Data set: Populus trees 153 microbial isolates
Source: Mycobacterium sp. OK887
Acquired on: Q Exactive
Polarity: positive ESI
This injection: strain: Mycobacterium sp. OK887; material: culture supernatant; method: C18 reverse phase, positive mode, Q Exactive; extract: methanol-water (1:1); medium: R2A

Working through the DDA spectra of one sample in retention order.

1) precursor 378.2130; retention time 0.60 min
110.0714:36[C5H8N3+] 129.1024:38 156.0771:100[C6H10N3O2+] 166.0536:82[C11H6N2+•] 167.1545:42[C10H19N2+] 195.1494:94[C11H19N2O+] 223.1445:60[C12H19N2O2+] 293.1500:54[C15H21N2O4+ (loss of C3H7N3)] 341.1714:56 378.2141:66[C18H28N5O4+ precursor]
Call: Ion formula C18H28N5O4+; adduct and structure open. Estimated probability 0.91.

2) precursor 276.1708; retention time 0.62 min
120.0809:5 129.1023:8 173.1287:3 175.0868:5[C10H11N2O+] 203.0816:5[C11H11N2O2+ (loss of C4H11N)] 231.1495:10[C14H19N2O+ (loss of CH3NO)] 235.1081:3 259.1445:100[C15H19N2O2+ (loss of NH3)] 260.1479:8 276.1710:63[C15H22N3O2+ precursor]
Call: Ion C15H22N3O2+, likely [M+H]+ of C15H21N3O2; structure open. Likely class: Carboxylic acids and derivatives. Estimated probability 0.72.
Chance of each structure for C15H21N3O2 [M+H]+: 0.39 3-(4-aminobutyl)-6-benzylpiperazine-2,5-dione, NCCCCC1NC(=O)C(Cc2ccccc2)NC1=O; 0.61 other

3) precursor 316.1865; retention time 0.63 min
116.0708:100[C5H10NO2+] 171.1131:63[C8H15N2O2+] 173.1288:91[C8H17N2O2+] 199.1080:68[C9H15N2O3+] 199.1443:29[C10H19N2O2+] 201.1236:36[C9H17N2O3+] 203.1028:35[C8H15N2O4+] 217.1297:42 219.1343:49[C9H19N2O4+ (loss of C5H7NO)] 316.1826:30
Call: Ion C14H26N3O5+, likely [M+H]+ of C14H25N3O5; structure open. Estimated probability 0.99.

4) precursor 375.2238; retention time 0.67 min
126.0915:20[C7H12NO+] 129.0661:28[C5H9N2O2+] 129.1024:67 130.0501:19[C5H8NO3+] 147.0767:21[C5H11N2O3+] 148.0607:26[C5H10NO4+] 166.0537:23[C11H6N2+•] 183.1131:18[C9H15N2O2+] 201.1236:100[C9H17N2O3+] 229.1189:42[C10H17N2O4+]
Call: Ion C16H31N4O6+, likely [M+H]+ of C16H30N4O6; structure open. Estimated probability 0.71.
Chance of each structure for C16H30N4O6 [M+H]+: 0.04 glutamylvalyllysine, CC(C)C(NC(=O)C(N)CCC(=O)O)C(=O)NC(CCCCN)C(=O)O; 0.04 CCCNC(=O)CN(CCN(CC(=O)O)CC(=O)NCCC)CC(=O)O; 0.04 valylglutamyllysine, CC(C)C(N)C(=O)NC(CCC(=O)O)C(=O)NC(CCCCN)C(=O)O; 0.03 Lys-Glu-Val, CC(C)C(NC(=O)C(CCC(=O)O)NC(=O)C(N)CCCCN)C(=O)O; 0.85 other

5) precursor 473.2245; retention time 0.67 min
118.0864:20[C5H12NO2+] 129.1025:51 183.1131:18[C9H15N2O2+] 199.1080:68[C9H15N2O3+] 215.1395:25[C10H19N2O3+] 227.1030:100[C10H15N2O4+] 229.1188:53[C10H17N2O4+] 245.1136:35[C10H17N2O5+] 247.1292:30[C10H19N2O5+] 356.1457:35[C15H22N3O7+]
Call: Ion C20H33N4O9+, likely [M+H]+ of C20H32N4O9; structure open. Estimated probability 0.95.

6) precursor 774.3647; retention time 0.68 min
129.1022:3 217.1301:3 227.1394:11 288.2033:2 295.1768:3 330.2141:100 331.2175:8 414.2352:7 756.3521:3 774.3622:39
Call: No annotation.

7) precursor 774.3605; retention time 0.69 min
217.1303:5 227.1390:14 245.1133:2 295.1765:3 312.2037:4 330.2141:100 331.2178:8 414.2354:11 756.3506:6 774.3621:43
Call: Unknown.

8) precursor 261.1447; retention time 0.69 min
102.0550:4[C4H8NO2+] 129.0659:6[C5H9N2O2+] 132.1019:58[C6H14NO2+] 133.1052:2 141.0658:6[C6H9N2O2+] 197.1285:100[C10H17N2O2+ (loss of CH2O2 + H2O)] 198.1319:7 225.1235:9[C11H17N2O3+ (loss of 2 H2O)] 243.1341:64[C11H19N2O4+ (loss of H2O)] 244.1376:5
Call: Ion formula C11H21N2O5+; adduct and structure open. Likely class: Carboxylic acids and derivatives. Estimated probability 1.00.

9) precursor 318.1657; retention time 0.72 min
102.0551:13[C4H8NO2+] 124.0395:14[C6H6NO2+] 129.1024:12 132.1021:41[C6H14NO2+] 141.0660:74[C6H9N2O2+] 158.0815:12[C7H12NO3+] 159.0768:100[C6H11N2O3+] 187.0716:57[C7H11N2O4+] 201.1236:34[C9H17N2O3+] 243.1344:13[C11H19N2O4+ (loss of C2H5NO2)]
Call: Ion C13H24N3O6+, likely [M+H]+ of C13H23N3O6; structure open. Estimated probability 0.99.

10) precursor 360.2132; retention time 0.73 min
129.1024:41 145.0497:7[C6H9O4+] 148.0606:14[C5H10NO4+] 185.1651:100[C10H21N2O+] 186.1684:7 213.1600:29[C11H21N2O2+] 228.1709:5[C11H22N3O2+] 230.0775:7[C8H12N3O5+] 247.1293:12[C10H19N2O5+] 261.1449:8[C11H21N2O5+ (loss of C5H9NO)]
Call: Ion C16H30N3O6+, likely [M+H]+ of C16H29N3O6; structure open. Likely class: Polypeptides. Estimated probability 0.96.
Chance of each structure for C16H29N3O6 [M+H]+: 0.07 Leu-Val-Glu, CC(C)CC(N)C(=O)NC(C(=O)NC(CCC(=O)O)C(=O)O)C(C)C; 0.05 Ile-Val-Glu, CCC(C)C(N)C(=O)NC(C(=O)NC(CCC(=O)O)C(=O)O)C(C)C; 0.88 other

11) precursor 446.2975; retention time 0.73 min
129.1024:94 198.1240:13[C9H16N3O2+] 201.1236:26[C9H17N2O3+] 216.1347:100[C9H18N3O3+] 219.1344:19[C9H19N2O4+] 229.1188:42[C10H17N2O4+] 231.1708:13[C11H23N2O3+] 297.1925:26[C14H25N4O3+] 315.2032:56[C14H27N4O4+] 446.2980:25[C20H40N5O6+ precursor]
Call: Ion C20H40N5O6+, likely [M+H]+ of C20H39N5O6; structure open. Estimated probability 0.98.

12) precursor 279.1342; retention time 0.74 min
116.0707:76[C5H10NO2+] 120.0810:5 129.1023:7 136.0759:66[C8H10NO+] 182.0814:11 215.1393:6 215.9120:5 233.1289:10 262.1080:5[C14H16NO4+ (loss of NH3)] 279.1343:100[C14H19N2O4+ precursor]
Call: [M+H]+ of C14H18N2O4. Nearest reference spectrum tyrosyl-proline, NC(Cc1ccc(O)cc1)C(=O)N1CCCC1C(=O)O; the fit is partial, so an isomer is as likely. (Organic acids and derivatives > Carboxylic acids and derivatives)

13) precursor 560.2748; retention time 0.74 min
166.0536:15[C5H12NO3S+] 296.1610:13[C14H22N3O4+] 351.2032:11[C17H27N4O4+] 367.2346:17[C18H31N4O4+] 395.2295:22[C19H31N4O5+] 399.2250:10[C18H31N4O6+] 463.2229:19[C19H35N4O7S+ (loss of C5H7NO)] 496.2774:99[C23H38N5O7+ (loss of CH4OS)] 497.2802:13 560.2755:100[C24H42N5O8S+ precursor]
Call: Ion C24H42N5O8S+, likely [M+H]+ of C24H41N5O8S; structure open. Likely class: Polypeptides. Estimated probability 0.99.
Chance of each structure for C24H41N5O8S [M+H]+: 0.15 CC(C)C(NC(=O)C(NC(=O)C1CCCN1C(=O)C1CCCN1)C(C)O)C(=O)NC(CCS(C)=O)C(=O)O (in silico); 0.85 other

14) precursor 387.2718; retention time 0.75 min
129.1024:6 157.1086:6[C6H13N4O+] 175.1192:5[C6H15N4O2+] 187.1079:11[C8H15N2O3+] 211.1555:7[C10H19N4O+] 215.1394:5[C10H19N2O3+] 256.1772:5[C11H22N5O2+] 274.1877:13[C11H24N5O3+] 370.2455:11[C17H32N5O4+ (loss of NH3)] 387.2720:100[C17H35N6O4+ precursor]
Call: Ion C17H35N6O4+, likely [M+H]+ of C17H34N6O4; structure open. Likely class: Polypeptides. Estimated probability 0.98.

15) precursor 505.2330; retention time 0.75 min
181.0974:40[C9H13N2O2+] 221.1288:39[C12H17N2O2+] 245.0958:52 261.1449:29[C11H21N2O5+] 294.1817:41[C15H24N3O3+] 350.1717:44[C17H24N3O5+] 358.1803:73[C16H28N3O4S+] 441.2351:100[C20H33N4O7+ (loss of CH4OS)] 487.2226:34[C21H35N4O7S+ (loss of H2O)] 505.2332:50[C21H37N4O8S+ precursor]
Call: Ion C21H37N4O8S+, likely [M+H]+ of C21H36N4O8S; structure open. Likely class: Polypeptides. Estimated probability 0.97.

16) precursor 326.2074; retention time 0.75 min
110.0715:5[C5H8N3+] 116.0707:9[C5H10NO2+] 120.0809:4 129.1023:4 183.1495:31[C10H19N2O+] 211.1444:35[C11H19N2O2+] 213.1237:100[C10H17N2O3+] 214.1272:5 244.9512:4 326.2074:6[C16H28N3O4+ precursor]
Call: Ion formula C16H28N3O4+; adduct and structure open. Likely class: Polypeptides. Possibly formed in the source. Estimated probability 1.00.

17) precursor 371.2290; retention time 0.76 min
110.0714:3[C5H8N3+] 129.1024:23 130.0865:21[C6H12NO2+] 147.1130:38[C6H15N2O2+] 167.1546:4[C10H19N2+] 169.1338:6[C9H17N2O+] 195.1495:4[C11H19N2O+] 197.1287:19[C10H17N2O2+] 272.1610:8[C12H22N3O4+ (loss of C5H9NO)] 371.2291:100[C17H31N4O5+ precursor]
Call: Ion C17H31N4O5+, likely [M+H]+ of C17H30N4O5; structure open. Estimated probability 0.94.
Chance of each structure for C17H30N4O5 [M+H]+: 0.24 Pyroglutamylisoleucyllysine, CCC(C)C(NC(=O)C1CCC(=O)N1)C(=O)NC(CCCCN)C(=O)O; 0.18 PyroGlu-Leu-Lys, CC(C)CC(NC(=O)C1CCC(=O)N1)C(=O)NC(CCCCN)C(=O)O; 0.58 other

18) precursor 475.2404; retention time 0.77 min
129.1024:7 130.0500:8[C5H8NO3+] 148.0606:12[C5H10NO4+] 185.1651:51[C10H21N2O+] 213.1600:17[C11H21N2O2+] 217.0822:18[C8H13N2O5+] 229.1187:10[C10H17N2O4+] 245.0772:11[C9H13N2O6+] 263.0877:100[C9H15N2O7+] 376.1720:13[C15H26N3O8+ (loss of C5H9NO)]
Call: Ion C20H35N4O9+, likely [M+H]+ of C20H34N4O9; structure open. Likely class: Polypeptides. Estimated probability 1.00.

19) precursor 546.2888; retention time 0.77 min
129.1024:4 157.1087:4[C6H13N4O+] 215.1396:7[C10H19N2O3+] 229.1555:3[C11H21N2O3+] 241.1298:5[C10H17N4O3+] 286.1529:3 416.1778:6[C16H26N5O8+] 433.2051:20[C16H29N6O8+] 529.2620:11[C22H37N6O9+ (loss of NH3)] 546.2889:100[C22H40N7O9+ precursor]
Call: Ion C22H40N7O9+, likely [M+H]+ of C22H39N7O9; structure open. Likely class: Polypeptides. Estimated probability 0.96.

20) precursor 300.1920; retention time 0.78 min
110.0714:6[C5H8N3+] 116.0708:14[C5H10NO2+] 129.1024:8 141.1024:6[C7H13N2O+] 183.1131:25[C9H15N2O2+] 187.1080:24[C8H15N2O3+] 197.1651:8[C11H21N2O+] 225.1601:65[C12H21N2O2+ (loss of C2H5NO2)] 254.1867:39[C13H24N3O2+ (loss of CH2O2)] 300.1920:100[C14H26N3O4+ precursor]
Call: Ion C14H26N3O4+, likely [M+H]+ of C14H25N3O4; structure open. Estimated probability 0.92.

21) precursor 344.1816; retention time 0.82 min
129.1024:23 155.0817:32[C7H11N2O2+] 169.1338:34[C9H17N2O+] 197.0923:22[C9H13N2O3+] 197.1288:17[C10H17N2O2+] 199.1079:91[C9H15N2O3+] 227.1030:100[C10H15N2O4+] 229.1187:52[C10H17N2O4+] 231.0980:27[C9H15N2O5+] 344.1817:42[C15H26N3O6+ precursor]
Call: Ion C15H26N3O6+, likely [M+H]+ of C15H25N3O6; structure open. Likely class: Carboxylic acids and derivatives. Estimated probability 0.98.
Chance of each structure for C15H25N3O6 [M+H]+: 0.43 Pro-Glu-Val, CC(C)C(NC(=O)C(CCC(=O)O)NC(=O)C1CCCN1)C(=O)O; 0.57 other

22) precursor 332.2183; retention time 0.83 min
112.0758:5[C6H10NO+] 129.1023:6 157.1338:5[C8H17N2O+] 185.1650:100[C10H21N2O+] 186.1684:6 199.1806:13[C11H23N2O+] 201.1235:9[C9H17N2O3+] 213.1600:25[C11H21N2O2+] 219.1341:8[C9H19N2O4+] 268.8920:7
Call: Ion C15H30N3O5+, likely [M+H]+ of C15H29N3O5; structure open. Estimated probability 0.97.

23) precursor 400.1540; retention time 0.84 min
120.0808:6 129.1023:6 149.0268:7[C5H9O3S+] 155.0817:7[C7H11N2O2+] 157.0974:17[C7H13N2O2+] 166.0535:100[C5H12NO3S+] 185.0922:11[C8H13N2O3+] 207.1130:44[C11H15N2O2+] 215.1392:10[C10H19N2O3+] 313.1217:10[C14H21N2O4S+ (loss of C3H5NO2)]
Call: Ion C17H26N3O6S+, likely [M+H]+ of C17H25N3O6S; structure open. Likely class: Polypeptides. Estimated probability 0.97.
Chance of each structure for C17H25N3O6S [M+H]+: 0.16 CS(=O)CCC(NC(=O)C(Cc1ccccc1)NC(=O)C(N)CO)C(=O)O (in silico); 0.84 other

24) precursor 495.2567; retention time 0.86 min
110.0714:18[C5H8N3+] 132.1020:6[C6H14NO2+] 221.1036:8[C10H13N4O2+] 229.1549:19[C11H21N2O3+] 239.1141:30[C10H15N4O3+] 249.0985:36[C11H13N4O3+] 250.0830:3 267.1091:100[C11H15N4O4+] 268.1129:8 495.2560:7[C22H35N6O7+ precursor]
Call: Ion formula C22H35N6O7+; adduct and structure open. Likely class: Polypeptides. Estimated probability 1.00.

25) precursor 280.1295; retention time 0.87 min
120.0809:38 166.0864:37[C9H12NO2+ (*NC(Cc1ccccc1)C(=O)O)] 175.0868:41[C10H11N2O+] 200.0707:96[C12H10NO2+ (loss of CH8N2O2)] 217.0974:13[C12H13N2O2+ (loss of CH5NO2)] 221.0923:67[C11H13N2O3+ (*C(N)C(=O)NC(Cc1ccccc1)C(=O)O)] 234.1239:18[C12H16N3O2+ (loss of CH2O2)] 245.0923:19[C13H13N2O3+ (loss of H2O + NH3)] 246.0763:100 263.1029:24[C13H15N2O4+ (loss of NH3)]
Call: Level 2: asparaginyl-phenylalanine | C13H17N3O4 | [M+H]+ | NC(=O)CC(N)C(=O)NC(Cc1ccccc1)C(=O)O. Belongs to Organic acids and derivatives > Carboxylic acids and derivatives.

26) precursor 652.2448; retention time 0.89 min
120.0809:54 145.0497:16[C6H9O4+] 162.0915:21[C10H12NO+] 166.0865:100[C9H12NO2+] 208.0970:63[C11H14NO3+] 244.0974:16[C14H14NO3+] 264.1232:13[C14H18NO4+] 292.1182:70[C15H18NO5+] 310.1288:68[C15H20NO6+] 328.1401:13[C15H22NO7+]
Call: Ion formula C27H42NO17+; adduct and structure open. Estimated probability 1.00.

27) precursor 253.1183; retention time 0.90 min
120.0809:36 162.0915:2[C10H12NO+ (loss of C2H5NO3)] 166.0864:100[C9H12NO2+ (loss of C3H5NO2)] 167.0897:5 207.1130:31[C11H15N2O2+ (loss of CH2O2)] 208.1166:2 209.1286:3 226.1553:2 235.1081:7[C12H15N2O3+ (loss of H2O)] 253.1179:18[C12H17N2O4+ precursor]
Call: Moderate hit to Ser-phe, NC(CO)C(=O)NC(Cc1ccccc1)C(=O)O; C12H16N2O4 as [M+H]+. The formula is firmer than the structure. Compound class: Carboxylic acids and derivatives.

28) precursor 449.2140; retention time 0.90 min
129.1024:4 182.0815:7[C9H12NO3+] 209.0926:5[C10H13N2O3+] 240.1458:4[C10H18N5O2+] 251.1145:5[C11H15N4O3+] 268.1408:15[C11H18N5O3+] 286.1514:62[C11H20N5O4+] 287.1552:4 330.2141:45 449.2150:100[C20H29N6O6+ precursor]
Call: Ion C20H29N6O6+, likely [M+H]+ of C20H28N6O6; structure open. Estimated probability 0.94.

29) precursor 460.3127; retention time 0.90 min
116.0707:15[C5H10NO2+] 129.1024:100 212.1395:15[C10H18N3O2+] 229.1187:13[C10H17N2O4+] 229.1551:21[C11H21N2O3+] 230.1501:82[C10H20N3O3+] 231.1704:13[C11H23N2O3+] 311.2081:15[C15H27N4O3+] 329.2187:53[C15H29N4O4+] 460.3135:18[C21H42N5O6+ precursor]
Call: Ion C21H42N5O6+, likely [M+H]+ of C21H41N5O6; structure open. Estimated probability 0.99.

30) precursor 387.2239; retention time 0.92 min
129.1024:36 155.0817:33[C7H11N2O2+] 173.1288:16[C8H17N2O2+] 175.1191:21[C6H15N4O2+] 187.1080:100[C8H15N2O3+] 203.1030:15[C8H15N2O4+] 217.1187:99[C9H17N2O4+] 256.1294:26[C11H18N3O4+] 274.1397:32[C11H20N3O5+] 343.2345:24[C16H31N4O4+ (loss of CO2)]
Call: Ion C17H31N4O6+, likely [M+H]+ of C17H30N4O6; structure open. Estimated probability 0.97.

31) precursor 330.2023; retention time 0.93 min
116.0708:46[C5H10NO2+] 142.1229:7[C8H16NO+] 183.1495:21[C10H19N2O+] 187.1443:22[C9H19N2O2+] 199.1080:13[C9H15N2O3+] 211.1444:16[C11H19N2O2+] 215.1395:16[C10H19N2O3+] 217.1187:100[C9H17N2O4+] 312.1920:7[C15H26N3O4+ (loss of H2O)] 330.1994:10[C15H28N3O5+ precursor]
Call: Ion C15H28N3O5+, likely [M+H]+ of C15H27N3O5; structure open. Likely class: Carboxylic acids and derivatives. Estimated probability 0.99.
Chance of each structure for C15H27N3O5 [M+H]+: 0.24 Ile-Pro-Thr, CCC(C)C(N)C(=O)N1CCCC1C(=O)NC(C(=O)O)C(C)O; 0.08 Leu-Pro-Thr, CC(C)CC(N)C(=O)N1CCCC1C(=O)NC(C(=O)O)C(C)O; 0.68 other

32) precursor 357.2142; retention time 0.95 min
116.0708:32[C5H10NO2+] 129.1024:35 147.0766:32[C5H11N2O3+] 155.0817:39[C7H11N2O2+] 183.1494:73[C10H19N2O+] 211.1443:35[C11H19N2O2+] 215.1394:24[C10H19N2O3+] 226.1188:30[C10H16N3O3+] 245.1136:100[C10H17N2O5+] 357.2129:68[C16H29N4O5+ precursor]
Call: Ion C16H29N4O5+, likely [M+H]+ of C16H28N4O5; structure open. Estimated probability 1.00.

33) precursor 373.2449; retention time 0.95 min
116.0707:16[C5H10NO2+] 129.1024:38 130.0501:48[C5H8NO3+] 147.0766:100[C5H11N2O3+] 173.0924:16[C7H13N2O3+] 181.1339:25[C10H17N2O+] 199.1444:17[C10H19N2O2+] 199.1807:56[C11H23N2O+] 260.1610:18[C11H22N3O4+] 310.1586:26
Call: Ion C17H33N4O5+, likely [M+H]+ of C17H32N4O5; structure open. Estimated probability 0.96.

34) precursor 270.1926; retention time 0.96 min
118.0863:14[C5H12NO2+] 183.1130:46[C9H15N2O2+ (loss of C3H9N3)] 183.1492:3[C10H19N2O+ (loss of C2H5N3O)] 184.1164:3 210.1603:3[C11H20N3O+ (loss of CH4N2O)] 211.1081:4 211.1443:38[C11H19N2O2+ (loss of CH5N3)] 229.1186:23 253.1662:15[C12H21N4O2+ (loss of NH3)] 270.1927:100[C12H24N5O2+ precursor]
Call: Ion C12H24N5O2+, likely [M+H]+ of C12H23N5O2; structure open. Likely class: Carboxylic acids and derivatives. Estimated probability 0.96.
Chance of each structure for C12H23N5O2 [M+H]+: 0.50 cyclo(L-Leu-Arg), CC(C)CC1NC(=O)C(CCCNC(=N)N)NC1=O; 0.06 CCC(C)C1NC(=O)C(CCCNC(=N)N)NC1=O (in silico); 0.44 other

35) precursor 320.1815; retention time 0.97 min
143.1181:14[C7H15N2O+] 161.0923:26[C6H13N2O3+] 173.1287:100[C8H17N2O2+] 189.0872:24[C7H13N2O4+] 201.1235:16[C9H17N2O3+] 215.1394:8[C10H19N2O3+] 219.1342:14[C9H19N2O4+] 258.1451:8[C11H20N3O4+ (loss of C2H6O2)] 302.1714:15[C13H24N3O5+ (loss of H2O)] 303.1709:10
Call: Ion C13H26N3O6+, likely [M+H]+ of C13H25N3O6; structure open. Estimated probability 0.98.

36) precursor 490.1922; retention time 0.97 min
120.0810:56 127.0392:9[C6H7O3+] 129.1023:10 162.0916:20[C10H12NO+] 166.0866:100[C9H12NO2+] 208.0972:45[C11H14NO3+] 244.0972:16[C14H14NO3+] 264.1234:16[C14H18NO4+] 292.1183:56[C15H18NO5+] 310.1290:59[C15H20NO6+]
Call: Ion C21H32NO12+, likely [M+H]+ of C21H31NO12; structure open. Likely class: Carboxylic acids and derivatives. Estimated probability 0.99.
Chance of each structure for C21H31NO12 [M+H]+: 0.09 O=C(O)C(Cc1ccccc1)NCC1(O)OCC(O)C(OC2OC(CO)C(O)C(O)C2O)C1O; 0.03 O=C(O)C(Cc1ccccc1)NC1OC(CO)C(OC2OC(CO)C(O)C(O)C2O)C(O)C1O; 0.88 other

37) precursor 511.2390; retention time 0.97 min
129.1024:6 136.0759:86[C8H10NO+] 148.0605:16[C5H10NO4+] 173.1287:57[C8H17N2O2+] 201.1235:36[C9H17N2O3+] 276.0866:7[C14H14NO5+] 294.0973:6[C14H16NO6+] 305.0846:9 311.1241:100[C14H19N2O6+] 312.1276:9
Call: Ion C23H35N4O9+, likely [M+H]+ of C23H34N4O9; structure open. Likely class: Polypeptides. Estimated probability 1.00.

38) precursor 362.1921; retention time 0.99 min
129.1023:9 132.1021:9[C6H14NO2+] 140.0707:14[C7H10NO2+] 168.0658:15[C8H10NO3+] 185.0923:14[C8H13N2O3+] 187.1443:23[C9H19N2O2+] 203.1028:100[C8H15N2O4+] 215.1394:7[C10H19N2O3+] 231.0979:63[C9H15N2O5+] 243.1343:15[C11H19N2O4+]
Call: Ion C15H28N3O7+, likely [M+H]+ of C15H27N3O7; structure open. Estimated probability 0.99.
